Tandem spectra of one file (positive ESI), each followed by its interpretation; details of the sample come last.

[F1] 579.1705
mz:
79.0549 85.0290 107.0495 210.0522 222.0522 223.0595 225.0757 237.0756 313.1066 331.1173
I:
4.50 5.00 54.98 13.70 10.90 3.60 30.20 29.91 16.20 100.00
Ion C27H31O14+, likely [M+H]+ of C27H30O14; structure open. Energy setting: 27.5.
Fragment ions: 79.0549 C6H7+; 85.0290 C4H5O2+; 107.0495 C7H7O+; 210.0522 C10H10O5+•; 222.0522 C11H10O5+•; 225.0757 C11H13O5+; 237.0756 C12H13O5+; 313.1066 C18H17O5+; 331.1173 C18H19O6+

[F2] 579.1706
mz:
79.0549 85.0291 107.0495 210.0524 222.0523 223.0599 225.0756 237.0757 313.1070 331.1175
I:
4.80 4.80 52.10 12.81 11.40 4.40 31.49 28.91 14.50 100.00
Ion C27H31O14+, likely [M+H]+ of C27H30O14; structure open. Energy setting: 27.5.
Fragment ions: 79.0549 C6H7+; 85.0291 C4H5O2+; 107.0495 C7H7O+; 210.0524 C10H10O5+•; 222.0523 C11H10O5+•; 223.0599 C11H11O5+; 225.0756 C11H13O5+; 237.0757 C12H13O5+; 313.1070 C18H17O5+; 331.1175 C18H19O6+

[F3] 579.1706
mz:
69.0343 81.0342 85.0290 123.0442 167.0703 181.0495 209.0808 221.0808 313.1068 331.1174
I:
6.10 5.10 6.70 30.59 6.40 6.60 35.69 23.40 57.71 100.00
Ion C27H31O14+, likely [M+H]+ of C27H30O14; structure open. Energy setting: 27.5.
Fragment ions: 69.0343 C4H5O+; 81.0342 C5H5O+; 85.0290 C4H5O2+; 123.0442 C7H7O2+; 167.0703 C9H11O3+; 181.0495 C9H9O4+; 209.0808 C11H13O4+; 221.0808 C12H13O4+; 313.1068 C18H17O5+; 331.1174 C18H19O6+

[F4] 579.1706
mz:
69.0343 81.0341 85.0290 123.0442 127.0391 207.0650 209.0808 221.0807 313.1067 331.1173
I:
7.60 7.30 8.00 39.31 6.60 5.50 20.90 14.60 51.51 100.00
Ion C27H31O14+, likely [M+H]+ of C27H30O14; structure open. Energy setting: 27.5.
Fragment ions: 69.0343 C4H5O+; 81.0341 C5H5O+; 85.0290 C4H5O2+; 123.0442 C7H7O2+; 127.0391 C6H7O3+; 207.0650 C11H11O4+; 209.0808 C11H13O4+; 221.0807 C12H13O4+; 313.1067 C18H17O5+; 331.1173 C18H19O6+

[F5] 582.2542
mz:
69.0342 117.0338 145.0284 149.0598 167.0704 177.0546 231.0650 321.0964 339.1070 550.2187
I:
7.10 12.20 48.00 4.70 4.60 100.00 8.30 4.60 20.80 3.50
Ion C28H40NO12+, likely [M+NH4]+ of C28H36O12; structure open. Likely class: Fatty Acyls. Energy setting: 27.5.
Chance of each structure for C28H36O12 [M+NH4]+: COc1cc(C=CC(=O)OCC2OC(OCCC=CCC3C(=O)CCC3CC(=O)O)C(O)C(O)C2O)ccc1O 15%; other 85%
Fragment ions: 69.0342 C4H5O+; 117.0338 C8H5O+; 145.0284 C9H5O2+; 149.0598 C9H9O2+; 167.0704 C9H11O3+; 177.0546 C10H9O3+; 231.0650 C13H11O4+; 321.0964 C16H17O7+; 339.1070 C16H19O8+

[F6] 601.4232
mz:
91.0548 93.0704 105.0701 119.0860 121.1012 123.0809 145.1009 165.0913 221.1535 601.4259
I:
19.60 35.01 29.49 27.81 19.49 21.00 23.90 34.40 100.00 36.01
Ion formula C40H57O4+; adduct and structure open. Likely class: Prenol lipids. Energy setting: 27.5.
Fragment ions: 91.0548 C7H7+; 93.0704 C7H9+; 105.0701 C8H9+; 119.0860 C9H11+; 121.1012 C9H13+; 123.0809 C8H11O+; 145.1009 C11H13+; 165.0913 C10H13O2+; 221.1535 C14H21O2+; 601.4259 precursor

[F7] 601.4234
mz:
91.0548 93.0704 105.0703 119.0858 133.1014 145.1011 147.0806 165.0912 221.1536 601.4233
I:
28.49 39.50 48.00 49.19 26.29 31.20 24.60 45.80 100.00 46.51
Ion formula C40H57O4+; adduct and structure open. Energy setting: 27.5.
Fragment ions: 91.0548 C7H7+; 93.0704 C7H9+; 105.0703 C8H9+; 119.0858 C9H11+; 133.1014 C10H13+; 145.1011 C11H13+; 147.0806 C10H11O+; 165.0912 C10H13O2+; 221.1536 C14H21O2+; 601.4233 precursor

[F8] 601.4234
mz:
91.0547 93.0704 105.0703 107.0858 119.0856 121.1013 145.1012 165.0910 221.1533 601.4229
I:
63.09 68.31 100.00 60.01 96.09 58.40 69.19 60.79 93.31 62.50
Ion formula C40H57O4+; adduct and structure open. Energy setting: 27.5.
Fragment ions: 91.0547 C7H7+; 93.0704 C7H9+; 105.0703 C8H9+; 107.0858 C8H11+; 119.0856 C9H11+; 121.1013 C9H13+; 145.1012 C11H13+; 165.0910 C10H13O2+; 221.1533 C14H21O2+; 601.4229 precursor

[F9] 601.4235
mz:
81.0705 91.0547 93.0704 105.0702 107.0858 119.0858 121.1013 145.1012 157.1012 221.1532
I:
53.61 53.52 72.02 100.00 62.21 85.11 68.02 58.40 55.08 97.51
Ion formula C40H57O4+; adduct and structure open. Energy setting: 27.5.
Fragment ions: 81.0705 C6H9+; 91.0547 C7H7+; 93.0704 C7H9+; 105.0702 C8H9+; 107.0858 C8H11+; 119.0858 C9H11+; 121.1013 C9H13+; 145.1012 C11H13+; 157.1012 C12H13+; 221.1532 C14H21O2+

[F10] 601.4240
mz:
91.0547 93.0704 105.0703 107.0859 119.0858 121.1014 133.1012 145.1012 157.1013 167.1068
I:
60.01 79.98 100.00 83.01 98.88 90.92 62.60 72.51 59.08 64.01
Ion formula C40H57O4+; adduct and structure open. Energy setting: 27.5.
Fragment ions: 91.0547 C7H7+; 93.0704 C7H9+; 105.0703 C8H9+; 107.0859 C8H11+; 119.0858 C9H11+; 121.1014 C9H13+; 133.1012 C10H13+; 145.1012 C11H13+; 157.1013 C12H13+; 167.1068 C10H15O2+

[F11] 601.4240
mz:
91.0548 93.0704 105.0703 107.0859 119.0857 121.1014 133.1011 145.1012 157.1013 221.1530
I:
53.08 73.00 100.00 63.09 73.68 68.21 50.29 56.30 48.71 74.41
Ion formula C40H57O4+; adduct and structure open. Likely class: Prenol lipids. Energy setting: 27.5.
Fragment ions: 91.0548 C7H7+; 93.0704 C7H9+; 105.0703 C8H9+; 107.0859 C8H11+; 119.0857 C9H11+; 121.1014 C9H13+; 133.1011 C10H13+; 145.1012 C11H13+; 157.1013 C12H13+; 221.1530 C14H21O2+

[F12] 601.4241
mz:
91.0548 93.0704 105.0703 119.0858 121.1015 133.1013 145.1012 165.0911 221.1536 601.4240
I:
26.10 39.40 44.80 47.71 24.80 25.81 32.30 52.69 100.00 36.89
Ion formula C40H57O4+; adduct and structure open. Likely class: Prenol lipids. Energy setting: 27.5.
Fragment ions: 91.0548 C7H7+; 93.0704 C7H9+; 105.0703 C8H9+; 119.0858 C9H11+; 121.1015 C9H13+; 133.1013 C10H13+; 145.1012 C11H13+; 165.0911 C10H13O2+; 221.1536 C14H21O2+; 601.4240 precursor

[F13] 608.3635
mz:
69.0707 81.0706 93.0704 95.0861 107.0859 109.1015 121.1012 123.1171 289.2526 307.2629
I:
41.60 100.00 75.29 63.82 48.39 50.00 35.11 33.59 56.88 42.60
Ion C29H54NO12+, likely [M+NH4]+ of C29H50O12; structure open. Energy setting: 27.5.
Fragment ions: 69.0707 C5H9+; 81.0706 C6H9+; 93.0704 C7H9+; 95.0861 C7H11+; 107.0859 C8H11+; 109.1015 C8H13+; 121.1012 C9H13+; 123.1171 C9H15+; 289.2526 C20H33O+; 307.2629 C20H35O2+

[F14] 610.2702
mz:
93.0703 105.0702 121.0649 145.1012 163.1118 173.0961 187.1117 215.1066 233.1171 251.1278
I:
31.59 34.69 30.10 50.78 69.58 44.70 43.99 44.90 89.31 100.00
Ion formula C26H44NO15+; adduct and structure open. Energy setting: 27.5.
Fragment ions: 93.0703 C7H9+; 105.0702 C8H9+; 121.0649 C8H9O+; 145.1012 C11H13+; 163.1118 C11H15O+; 173.0961 C12H13O+; 187.1117 C13H15O+; 215.1066 C14H15O2+; 233.1171 C14H17O3+; 251.1278 C14H19O4+

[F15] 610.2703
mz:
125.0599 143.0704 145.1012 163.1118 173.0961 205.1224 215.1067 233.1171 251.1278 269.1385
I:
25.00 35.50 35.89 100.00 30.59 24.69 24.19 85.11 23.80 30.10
Ion formula C26H44NO15+; adduct and structure open. Energy setting: 27.5.
Fragment ions: 125.0599 C7H9O2+; 143.0704 C7H11O3+; 145.1012 C11H13+; 163.1118 C11H15O+; 173.0961 C12H13O+; 205.1224 C13H17O2+; 215.1067 C14H15O2+; 233.1171 C14H17O3+; 251.1278 C14H19O4+; 269.1385 C14H21O5+

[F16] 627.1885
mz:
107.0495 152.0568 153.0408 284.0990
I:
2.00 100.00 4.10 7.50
Unknown. Energy setting: 27.5.

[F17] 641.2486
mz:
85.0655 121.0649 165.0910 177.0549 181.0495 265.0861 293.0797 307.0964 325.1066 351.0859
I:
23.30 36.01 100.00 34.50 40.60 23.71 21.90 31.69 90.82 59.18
Ion C36H37N2O9+, likely [M+H]+ of C36H36N2O9; structure open. Likely class: 2-arylbenzofuran flavonoids. Energy setting: 27.5.
Chance of each structure for C36H36N2O9 [M+H]+: COc1cc(C2Oc3c(OC)cc(C=CC(=O)NCC(O)c4ccc(O)cc4)cc3C2C(=O)NCCc2ccc(O)cc2)ccc1O (in silico) 6%; COc1cc(C2Oc3c(OC)cc(C=CC(=O)NCCc4ccc(O)cc4)cc3C2C(=O)NCC(O)c2ccc(O)cc2)ccc1O (in silico) 6%; other 88%
Fragment ions: 85.0655 C5H9O+; 121.0649 C8H9O+; 165.0910 C10H13O2+; 177.0549 C10H9O3+; 181.0495 C9H9O4+; 265.0861 C17H13O3+; 307.0964 C19H15O4+; 325.1066 C19H17O5+; 351.0859 C20H15O6+

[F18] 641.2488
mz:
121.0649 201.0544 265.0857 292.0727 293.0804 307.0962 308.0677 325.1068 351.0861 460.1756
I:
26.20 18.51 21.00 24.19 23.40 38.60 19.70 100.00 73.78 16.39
Ion C36H37N2O9+, likely [M+H]+ of C36H36N2O9; structure open. Likely class: 2-arylbenzofuran flavonoids. Energy setting: 27.5.
Chance of each structure for C36H36N2O9 [M+H]+: COc1cc(C2Oc3c(OC)cc(C=CC(=O)NCC(O)c4ccc(O)cc4)cc3C2C(=O)NCCc2ccc(O)cc2)ccc1O (in silico) 6%; COc1cc(C2Oc3c(OC)cc(C=CC(=O)NCCc4ccc(O)cc4)cc3C2C(=O)NCC(O)c2ccc(O)cc2)ccc1O (in silico) 6%; other 88%
Fragment ions: 121.0649 C8H9O+; 201.0544 C12H9O3+; 265.0857 C17H13O3+; 292.0727 C18H12O4+•; 293.0804 C18H13O4+; 307.0962 C19H15O4+; 308.0677 C18H12O5+•; 325.1068 C19H17O5+; 351.0861 C20H15O6+; 460.1756 C27H26NO6+ loss of C9H11NO3

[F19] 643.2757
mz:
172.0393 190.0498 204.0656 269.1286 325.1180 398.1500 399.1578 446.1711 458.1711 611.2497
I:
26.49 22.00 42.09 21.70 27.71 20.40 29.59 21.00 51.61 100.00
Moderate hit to Ep-PxB-6, c1(C=O)[nH]c(Cc2[nH]c3c(c2C)C(=O)C(C(=O)OC)C3c2[nH]c(C=C3NC(=O)C(C=C)=C3C)c(C)c2CCC(=O)O)c(CCO)c1C; C35H38N4O8 as [M+H]+. The formula is firmer than the structure. Energy setting: 27.5.
Fragment ions: 172.0393 C10H6NO2+; 190.0498 C10H8NO3+; 204.0656 C11H10NO3+; 269.1286 C16H17N2O2+; 325.1180 C18H17N2O4+; 398.1500 C24H20N3O3+; 399.1578 C24H21N3O3+•; 446.1711 C25H24N3O5+ loss of C10H15NO3; 458.1711 C26H24N3O5+ loss of C9H15NO3; 611.2497 C34H35N4O7+ loss of CH4O

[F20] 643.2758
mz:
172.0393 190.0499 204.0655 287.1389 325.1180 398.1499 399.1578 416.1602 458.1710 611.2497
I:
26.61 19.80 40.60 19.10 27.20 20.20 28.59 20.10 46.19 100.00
[M+H]+ of Ep-PxB-6 (C35H38N4O8); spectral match. C=CC1=C(C)C(=Cc2[nH]c(C3c4[nH]c(Cc5[nH]c(C=O)c(C)c5CCO)c(C)c4C(=O)C3C(=O)OC)c(CCC(=O)O)c2C)NC1=O. Energy setting: 27.5.
Fragment ions: 172.0393 C10H6NO2+; 190.0499 C10H8NO3+; 204.0655 C11H10NO3+; 287.1389 C16H19N2O3+ from *c1[nH]c(C=C2NC(=O)C(C=C)=C2C)c(C)c1CCC(=O)O; 325.1180 C18H17N2O4+; 398.1499 C24H20N3O3+; 399.1578 C24H21N3O3+•; 416.1602 C24H22N3O4+; 458.1710 C26H24N3O5+ loss of C9H15NO3; 611.2497 C34H35N4O7+ loss of CH4O

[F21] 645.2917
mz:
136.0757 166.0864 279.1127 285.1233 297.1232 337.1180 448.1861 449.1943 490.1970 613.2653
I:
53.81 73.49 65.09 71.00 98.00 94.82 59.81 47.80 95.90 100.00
Ion C35H41N4O8+, likely [M+H]+ of C35H40N4O8; structure open. Likely class: Tetrapyrroles and derivatives. Energy setting: 27.5.
Chance of each structure for C35H40N4O8 [M+H]+: C=CC1=C(C)C(Cc2[nH]c(C3c4[nH]c(Cc5[nH]c(C=O)c(C)c5CCO)c(C)c4C(=O)C3C(=O)OC)c(CCC(=O)O)c2C)NC1=O 43%; other 57%
Fragment ions: 136.0757 C8H10NO+; 166.0864 C9H12NO2+; 279.1127 C17H15N2O2+; 285.1233 C16H17N2O3+; 297.1232 C17H17N2O3+; 337.1180 C19H17N2O4+; 448.1861 C25H26N3O5+ loss of C10H15NO3; 449.1943 C25H27N3O5+•; 490.1970 C27H28N3O6+ loss of C8H13NO2; 613.2653 C34H37N4O7+ loss of CH4O

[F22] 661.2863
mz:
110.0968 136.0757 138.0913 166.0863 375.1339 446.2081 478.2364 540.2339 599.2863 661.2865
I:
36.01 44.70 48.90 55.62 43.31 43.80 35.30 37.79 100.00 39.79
Ion C35H41N4O9+, likely [M+H]+ of C35H40N4O9; structure open. Likely class: Tetrapyrroles and derivatives. Energy setting: 27.5.
Fragment ions: 110.0968 C7H12N+; 136.0757 C8H10NO+; 138.0913 C8H12NO+; 166.0863 C9H12NO2+; 375.1339 C22H19N2O4+; 446.2081 C26H28N3O4+; 540.2339 C28H34N3O8+ loss of C7H7NO; 599.2863 C34H39N4O6+ loss of CH2O3; 661.2865 precursor

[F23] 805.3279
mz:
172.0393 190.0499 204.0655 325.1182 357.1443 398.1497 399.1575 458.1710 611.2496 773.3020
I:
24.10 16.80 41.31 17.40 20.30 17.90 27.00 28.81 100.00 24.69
C41H48N4O13, [M+H]+: Ep-PxB-5 or an isomer (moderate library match). C=CC1=C(C)C(=Cc2[nH]c(C3c4[nH]c(Cc5[nH]c(C=O)c(C)c5CCOC5OC(CO)C(O)C(O)C5O)c(C)c4C(=O)C3C(=O)OC)c(CCC(=O)O)c2C)NC1=O. Energy setting: 27.5.
Fragment ions: 190.0499 C10H8NO3+; 204.0655 C11H10NO3+; 325.1182 C18H17N2O4+; 357.1443 C19H21N2O5+; 398.1497 C24H20N3O3+; 399.1575 C24H21N3O3+•; 458.1710 C26H24N3O5+; 773.3020 C40H45N4O12+ loss of CH4O

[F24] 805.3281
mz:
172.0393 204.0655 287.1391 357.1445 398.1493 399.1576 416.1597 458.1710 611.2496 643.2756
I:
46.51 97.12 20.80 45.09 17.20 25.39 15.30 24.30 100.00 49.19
Level 3: C41H48N4O13 | [M+H]+ | Ep-PxB-5 or isomer | C=CC1=C(C)C(=Cc2[nH]c(C3c4[nH]c(Cc5[nH]c(C=O)c(C)c5CCOC5OC(CO)C(O)C(O)C5O)c(C)c4C(=O)C3C(=O)OC)c(CCC(=O)O)c2C)NC1=O. Energy setting: 27.5.
Fragment ions: 204.0655 C11H10NO3+; 287.1391 C16H19N2O3+; 357.1445 C19H21N2O5+; 398.1493 C24H20N3O3+; 399.1576 C24H21N3O3+•; 416.1597 C24H22N3O4+; 458.1710 C26H24N3O5+

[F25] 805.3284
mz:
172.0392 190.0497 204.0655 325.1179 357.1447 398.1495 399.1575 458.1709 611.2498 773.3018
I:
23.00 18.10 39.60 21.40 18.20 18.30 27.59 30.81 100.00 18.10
C41H48N4O13, [M+H]+: Ep-PxB-5 or an isomer (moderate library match). C=CC1=C(C)C(=Cc2[nH]c(C3c4[nH]c(Cc5[nH]c(C=O)c(C)c5CCOC5OC(CO)C(O)C(O)C5O)c(C)c4C(=O)C3C(=O)OC)c(CCC(=O)O)c2C)NC1=O. Energy setting: 27.5.
Fragment ions: 190.0497 C10H8NO3+; 204.0655 C11H10NO3+; 325.1179 C18H17N2O4+; 357.1447 C19H21N2O5+; 398.1495 C24H20N3O3+; 399.1575 C24H21N3O3+•; 458.1709 C26H24N3O5+; 773.3018 C40H45N4O12+ loss of CH4O

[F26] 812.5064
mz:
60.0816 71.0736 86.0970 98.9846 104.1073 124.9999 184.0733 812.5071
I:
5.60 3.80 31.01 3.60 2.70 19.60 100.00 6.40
Not annotated. Energy setting: 27.5.

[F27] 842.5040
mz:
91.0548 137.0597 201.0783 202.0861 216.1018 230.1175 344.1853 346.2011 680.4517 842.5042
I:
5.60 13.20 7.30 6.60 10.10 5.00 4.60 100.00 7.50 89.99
No confident match or formula. Energy setting: 27.5.

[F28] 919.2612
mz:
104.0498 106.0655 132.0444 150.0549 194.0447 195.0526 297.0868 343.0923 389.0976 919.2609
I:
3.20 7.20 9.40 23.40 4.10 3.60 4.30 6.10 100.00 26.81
Unknown. Energy setting: 27.5.

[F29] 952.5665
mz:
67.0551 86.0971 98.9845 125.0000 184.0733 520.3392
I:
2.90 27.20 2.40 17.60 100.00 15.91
Unknown. Energy setting: 27.5.

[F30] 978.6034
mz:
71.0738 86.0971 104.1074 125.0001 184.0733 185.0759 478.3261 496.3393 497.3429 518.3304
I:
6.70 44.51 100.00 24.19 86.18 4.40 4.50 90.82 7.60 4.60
No annotation. Energy setting: 27.5.

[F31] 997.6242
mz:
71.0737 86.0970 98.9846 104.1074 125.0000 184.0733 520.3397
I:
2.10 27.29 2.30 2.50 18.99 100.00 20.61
Not annotated. Energy setting: 27.5.

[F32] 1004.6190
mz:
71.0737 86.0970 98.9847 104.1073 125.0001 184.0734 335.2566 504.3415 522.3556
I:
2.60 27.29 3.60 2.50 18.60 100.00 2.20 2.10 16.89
No annotation. Energy setting: 27.5.

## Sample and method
Study organism: Portulaca oleracea
Acquired on: Q Exactive
Study: Reference metabolome of Portulaca oleracea, several tissues, redundant spectra removed
